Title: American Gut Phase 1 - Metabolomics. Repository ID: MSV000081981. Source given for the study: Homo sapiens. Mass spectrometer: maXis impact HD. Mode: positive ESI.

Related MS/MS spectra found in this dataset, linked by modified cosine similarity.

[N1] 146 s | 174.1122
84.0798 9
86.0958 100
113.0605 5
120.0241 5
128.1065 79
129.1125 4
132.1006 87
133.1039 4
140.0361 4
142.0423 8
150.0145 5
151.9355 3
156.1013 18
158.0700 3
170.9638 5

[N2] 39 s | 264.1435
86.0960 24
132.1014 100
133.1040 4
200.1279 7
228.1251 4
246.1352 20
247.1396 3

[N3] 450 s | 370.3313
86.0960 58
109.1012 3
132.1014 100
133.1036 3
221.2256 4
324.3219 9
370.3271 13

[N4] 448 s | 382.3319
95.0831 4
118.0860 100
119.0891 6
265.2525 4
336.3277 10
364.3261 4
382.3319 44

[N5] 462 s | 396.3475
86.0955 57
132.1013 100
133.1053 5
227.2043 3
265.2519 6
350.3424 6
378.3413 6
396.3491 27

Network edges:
N5 = N3 +C2H2 (26.0162)
N5 = N4 +CH2 (14.0156)
N3 = N1 +C14H28 (196.2190)
N2 = N1 +C3H6O3 (90.0313)

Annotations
N5: C24H45NO3, seen as [M+H]+: FA 18:1 amide of leucine. Class: N-acyl amide.
N3: C22H44NO3+; most likely C22H43NO3 as [M+H]+. No structure assigned. Likely class: Carboxylic acids and derivatives.
N4: [M+H]+ of FA 18:1 amide of valine, C23H43NO3; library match, given at the level the spectrum supports. The chain is known only by its carbons and double bonds.
N1: Level 2: N-acetyl-l-leucine | C8H15NO3 | [M+H]+ | CC(=O)NC(CC(C)C)C(=O)O Regioisomers cannot be ruled out by MS2. Compound class: Organic acids and derivatives / Carboxylic acids and derivatives.
N2: C11H22NO6+; most likely C11H21NO6 as [M+H]+. No structure assigned. Likely class: Carboxylic acids and derivatives.
